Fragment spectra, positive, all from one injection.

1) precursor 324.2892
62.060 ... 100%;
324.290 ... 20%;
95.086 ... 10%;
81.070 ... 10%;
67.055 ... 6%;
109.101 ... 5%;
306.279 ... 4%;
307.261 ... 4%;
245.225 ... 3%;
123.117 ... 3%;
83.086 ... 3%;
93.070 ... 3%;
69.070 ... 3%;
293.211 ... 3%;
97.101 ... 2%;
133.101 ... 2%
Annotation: [M+H]+ of NAE 18:2, C20H37NO2. (p = 0.98). Eluted at 7.0 min.
Peak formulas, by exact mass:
- 324.290 C20H38NO2+ (precursor)
- 306.279 C20H36NO+
- 109.101 C8H13+
- 95.086 C7H11+
- 81.070 C6H9+
- 67.055 C5H7+
- 62.060 C2H8NO+

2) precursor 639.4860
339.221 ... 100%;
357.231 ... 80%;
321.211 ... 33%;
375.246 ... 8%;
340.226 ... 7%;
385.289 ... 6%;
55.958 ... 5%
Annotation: Unassigned. Eluted at 7.0 min.

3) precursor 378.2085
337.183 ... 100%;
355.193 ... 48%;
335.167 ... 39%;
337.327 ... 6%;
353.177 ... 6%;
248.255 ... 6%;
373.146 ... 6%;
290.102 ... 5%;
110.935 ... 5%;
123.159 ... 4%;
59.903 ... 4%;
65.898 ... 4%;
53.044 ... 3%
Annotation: Unassigned. Eluted at 7.0 min.

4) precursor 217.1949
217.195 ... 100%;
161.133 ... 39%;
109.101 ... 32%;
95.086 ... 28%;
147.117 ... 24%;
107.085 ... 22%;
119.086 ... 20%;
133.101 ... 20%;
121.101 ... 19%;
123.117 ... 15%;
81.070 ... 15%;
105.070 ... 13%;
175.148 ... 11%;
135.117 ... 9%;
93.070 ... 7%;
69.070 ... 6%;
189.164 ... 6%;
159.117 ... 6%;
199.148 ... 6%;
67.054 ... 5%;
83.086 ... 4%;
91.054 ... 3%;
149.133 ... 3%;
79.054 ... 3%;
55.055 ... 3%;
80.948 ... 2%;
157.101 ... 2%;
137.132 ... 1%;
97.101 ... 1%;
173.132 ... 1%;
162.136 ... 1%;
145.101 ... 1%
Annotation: The ion is C16H25+. (p = 1.00). Eluted at 7.1 min.
Peak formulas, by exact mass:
- 217.195 C16H25+ (precursor)
- 189.164 C14H21+
- 175.148 C13H19+
- 161.133 C12H17+
- 159.117 C12H15+
- 149.133 C11H17+
- 147.117 C11H15+
- 135.117 C10H15+
- 133.101 C10H13+
- 123.117 C9H15+
- 121.101 C9H13+
- 119.086 C9H11+
- 109.101 C8H13+
- 107.085 C8H11+
- 105.070 C8H9+
- 95.086 C7H11+
- 93.070 C7H9+
- 91.054 C7H7+
- 83.086 C6H11+
- 81.070 C6H9+
- 79.054 C6H7+
- 69.070 C5H9+
- 67.054 C5H7+
- 55.055 C4H7+

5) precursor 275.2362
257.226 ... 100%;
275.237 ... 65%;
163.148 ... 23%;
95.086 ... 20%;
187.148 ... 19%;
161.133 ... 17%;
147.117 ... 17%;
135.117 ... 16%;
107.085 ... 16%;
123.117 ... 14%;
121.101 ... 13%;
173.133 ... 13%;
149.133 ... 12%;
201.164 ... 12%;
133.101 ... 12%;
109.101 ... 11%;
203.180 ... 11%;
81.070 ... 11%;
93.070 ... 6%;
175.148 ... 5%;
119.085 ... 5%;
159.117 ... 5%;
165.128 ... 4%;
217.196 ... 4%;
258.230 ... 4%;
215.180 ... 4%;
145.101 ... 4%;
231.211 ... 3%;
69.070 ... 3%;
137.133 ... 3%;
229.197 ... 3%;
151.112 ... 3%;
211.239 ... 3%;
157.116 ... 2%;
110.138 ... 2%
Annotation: The ion is C19H31O+. (p = 1.00). Eluted at 7.1 min.
Peak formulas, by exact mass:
- 275.237 C19H31O+ (precursor)
- 257.226 C19H29+
- 203.180 C15H23+
- 201.164 C15H21+
- 187.148 C14H19+
- 175.148 C13H19+
- 173.133 C13H17+
- 165.128 C11H17O+
- 163.148 C12H19+
- 161.133 C12H17+
- 159.117 C12H15+
- 149.133 C11H17+
- 147.117 C11H15+
- 135.117 C10H15+
- 133.101 C10H13+
- 123.117 C9H15+
- 121.101 C9H13+
- 119.085 C9H11+
- 109.101 C8H13+
- 107.085 C8H11+
- 95.086 C7H11+
- 93.070 C7H9+
- 81.070 C6H9+

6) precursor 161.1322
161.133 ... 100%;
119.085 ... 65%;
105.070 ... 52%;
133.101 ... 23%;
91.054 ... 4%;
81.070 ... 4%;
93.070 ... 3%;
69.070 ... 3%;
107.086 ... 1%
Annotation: The ion is C12H17+. (p = 0.99) Possibly an in-source product of scan 4. Eluted at 7.1 min.
Peak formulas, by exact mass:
- 161.133 C12H17+ (precursor)
- 133.101 C10H13+
- 119.085 C9H11+
- 105.070 C8H9+
- 93.070 C7H9+
- 91.054 C7H7+
- 81.070 C6H9+
- 69.070 C5H9+

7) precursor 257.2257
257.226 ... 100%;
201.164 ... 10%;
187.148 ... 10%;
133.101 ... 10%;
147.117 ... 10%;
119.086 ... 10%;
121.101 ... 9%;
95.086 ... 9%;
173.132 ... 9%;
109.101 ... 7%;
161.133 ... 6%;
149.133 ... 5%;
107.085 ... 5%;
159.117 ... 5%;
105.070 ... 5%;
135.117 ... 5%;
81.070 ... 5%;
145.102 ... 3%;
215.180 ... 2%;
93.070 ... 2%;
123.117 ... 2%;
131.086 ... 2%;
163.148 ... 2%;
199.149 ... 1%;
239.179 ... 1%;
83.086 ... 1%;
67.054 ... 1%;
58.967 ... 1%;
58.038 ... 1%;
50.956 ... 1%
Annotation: The ion is C19H29+. (p = 1.00). Eluted at 7.1 min.
Peak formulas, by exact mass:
- 257.226 C19H29+ (precursor)
- 215.180 C16H23+
- 201.164 C15H21+
- 199.149 C15H19+
- 187.148 C14H19+
- 173.132 C13H17+
- 163.148 C12H19+
- 161.133 C12H17+
- 159.117 C12H15+
- 149.133 C11H17+
- 147.117 C11H15+
- 145.102 C11H13+
- 135.117 C10H15+
- 133.101 C10H13+
- 131.086 C10H11+
- 123.117 C9H15+
- 121.101 C9H13+
- 119.086 C9H11+
- 109.101 C8H13+
- 107.085 C8H11+
- 105.070 C8H9+
- 95.086 C7H11+
- 93.070 C7H9+
- 83.086 C6H11+
- 81.070 C6H9+
- 67.054 C5H7+

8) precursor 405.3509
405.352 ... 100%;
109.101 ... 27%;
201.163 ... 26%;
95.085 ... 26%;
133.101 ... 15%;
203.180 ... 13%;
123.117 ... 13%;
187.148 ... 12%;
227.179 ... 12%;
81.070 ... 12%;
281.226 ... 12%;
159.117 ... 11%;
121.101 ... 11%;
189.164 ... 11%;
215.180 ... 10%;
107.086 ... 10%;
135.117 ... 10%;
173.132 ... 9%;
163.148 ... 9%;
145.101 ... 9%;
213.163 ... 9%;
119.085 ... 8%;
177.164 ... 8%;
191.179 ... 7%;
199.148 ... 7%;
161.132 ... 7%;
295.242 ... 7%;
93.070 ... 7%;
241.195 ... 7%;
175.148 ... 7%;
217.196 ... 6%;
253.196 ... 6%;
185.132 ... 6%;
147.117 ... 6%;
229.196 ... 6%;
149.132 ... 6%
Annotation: The ion is C30H45+. (p = 0.98). Eluted at 7.1 min.
Peak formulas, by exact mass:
- 405.352 C30H45+ (precursor)
- 295.242 C22H31+
- 281.226 C21H29+
- 253.196 C19H25+
- 241.195 C18H25+
- 229.196 C17H25+
- 227.179 C17H23+
- 217.196 C16H25+
- 215.180 C16H23+
- 213.163 C16H21+
- 203.180 C15H23+
- 201.163 C15H21+
- 199.148 C15H19+
- 191.179 C14H23+
- 189.164 C14H21+
- 187.148 C14H19+
- 185.132 C14H17+
- 177.164 C13H21+
- 175.148 C13H19+
- 173.132 C13H17+
- 163.148 C12H19+
- 161.132 C12H17+
- 159.117 C12H15+
- 149.132 C11H17+
- 147.117 C11H15+
- 145.101 C11H13+
- 135.117 C10H15+
- 133.101 C10H13+
- 123.117 C9H15+
- 121.101 C9H13+
- 119.085 C9H11+
- 109.101 C8H13+
- 107.086 C8H11+
- 95.085 C7H11+
- 93.070 C7H9+
- 81.070 C6H9+

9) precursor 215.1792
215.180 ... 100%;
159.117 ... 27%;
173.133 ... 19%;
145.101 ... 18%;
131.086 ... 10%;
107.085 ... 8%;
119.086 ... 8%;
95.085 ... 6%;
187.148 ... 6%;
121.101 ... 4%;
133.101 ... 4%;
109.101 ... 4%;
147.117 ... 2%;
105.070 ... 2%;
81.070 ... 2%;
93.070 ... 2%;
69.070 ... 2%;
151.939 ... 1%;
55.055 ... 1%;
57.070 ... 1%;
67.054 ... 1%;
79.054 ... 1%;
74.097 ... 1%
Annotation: The ion is C16H23+. (p = 1.00). Eluted at 7.1 min.
Peak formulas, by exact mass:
- 215.180 C16H23+ (precursor)
- 187.148 C14H19+
- 173.133 C13H17+
- 159.117 C12H15+
- 147.117 C11H15+
- 145.101 C11H13+
- 133.101 C10H13+
- 131.086 C10H11+
- 121.101 C9H13+
- 119.086 C9H11+
- 109.101 C8H13+
- 107.085 C8H11+
- 105.070 C8H9+
- 95.085 C7H11+
- 93.070 C7H9+
- 81.070 C6H9+
- 69.070 C5H9+
- 57.070 C4H9+
- 55.055 C4H7+

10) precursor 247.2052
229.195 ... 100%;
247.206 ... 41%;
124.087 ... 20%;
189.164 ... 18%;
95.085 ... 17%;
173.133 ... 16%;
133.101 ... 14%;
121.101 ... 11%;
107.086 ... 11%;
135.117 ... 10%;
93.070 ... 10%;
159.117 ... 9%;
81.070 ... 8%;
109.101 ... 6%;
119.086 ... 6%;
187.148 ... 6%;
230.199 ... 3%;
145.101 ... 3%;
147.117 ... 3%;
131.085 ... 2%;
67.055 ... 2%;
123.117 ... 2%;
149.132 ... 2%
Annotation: The ion is C17H27O+. (p = 1.00). Eluted at 7.1 min.
Chance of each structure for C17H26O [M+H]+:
- CC(=O)CC1(C)C2CC3(CC=C2C)C(C)CCC13, p=0.13
- CCC=CCC=CCC=CCC=CCCC(C)=O (in silico), p=0.03
- not listed, p=0.84
Peak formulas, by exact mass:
- 247.206 C17H27O+ (precursor)
- 229.195 C17H25+
- 189.164 C14H21+
- 187.148 C14H19+
- 173.133 C13H17+
- 159.117 C12H15+
- 135.117 C10H15+
- 133.101 C10H13+
- 121.101 C9H13+
- 119.086 C9H11+
- 109.101 C8H13+
- 107.086 C8H11+
- 95.085 C7H11+
- 93.070 C7H9+
- 81.070 C6H9+

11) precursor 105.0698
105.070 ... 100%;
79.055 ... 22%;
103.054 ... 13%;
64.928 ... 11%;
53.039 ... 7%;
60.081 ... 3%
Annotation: The ion is C8H9+. (p = 1.00). Eluted at 7.1 min.
Peak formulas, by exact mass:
- 105.070 C8H9+ (precursor)
- 79.055 C6H7+
- 53.039 C4H5+

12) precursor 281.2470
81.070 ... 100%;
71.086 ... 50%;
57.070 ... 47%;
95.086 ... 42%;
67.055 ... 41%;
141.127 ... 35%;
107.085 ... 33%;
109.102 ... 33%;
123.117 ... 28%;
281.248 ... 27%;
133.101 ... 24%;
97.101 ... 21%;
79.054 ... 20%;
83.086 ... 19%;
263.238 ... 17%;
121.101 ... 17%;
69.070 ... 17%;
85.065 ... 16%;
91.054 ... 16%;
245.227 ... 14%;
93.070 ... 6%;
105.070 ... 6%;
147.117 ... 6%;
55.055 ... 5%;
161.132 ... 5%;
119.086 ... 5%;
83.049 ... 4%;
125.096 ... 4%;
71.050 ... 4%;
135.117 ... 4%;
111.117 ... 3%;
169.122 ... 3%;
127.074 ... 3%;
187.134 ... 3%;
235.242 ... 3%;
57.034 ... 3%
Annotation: The ion is C18H33O2+. Likely class: Fatty Acyls. (p = 1.00). Eluted at 7.2 min.
Chance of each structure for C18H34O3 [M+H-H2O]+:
- 10-Oxooctadecanoic acid, CCCCCCCCC(=O)CCCCCCCCC(=O)O, p=0.30
- FA 18:1+1O, CCCCCCCCC1OC1CCCCCCCC(=O)O, p=0.03
- not listed, p=0.67
Peak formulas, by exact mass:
- 281.248 C18H33O2+ (precursor)
- 263.238 C18H31O+
- 245.227 C18H29+
- 147.117 C11H15+
- 141.127 C9H17O+
- 133.101 C10H13+
- 123.117 C9H15+
- 121.101 C9H13+
- 119.086 C9H11+
- 109.102 C8H13+
- 107.085 C8H11+
- 105.070 C8H9+
- 97.101 C7H13+
- 95.086 C7H11+
- 93.070 C7H9+
- 91.054 C7H7+
- 85.065 C5H9O+
- 83.086 C6H11+
- 83.049 C5H7O+
- 81.070 C6H9+
- 79.054 C6H7+
- 71.086 C5H11+
- 69.070 C5H9+
- 67.055 C5H7+
- 57.070 C4H9+
- 55.055 C4H7+

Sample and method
Organism: Mus musculus
Mass spectrometer: Q Exactive
Social defeat: SD
Material: feces
Treatment: vehicle (borate-buffered saline)
Setting: chronic disruption of rhythms
Time: day 62
Strain: C57BL/6N
Method: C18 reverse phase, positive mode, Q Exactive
Latitude and longitude as deposited: 40.10 N, 107.25 W
Project: ONR Primary - Stool
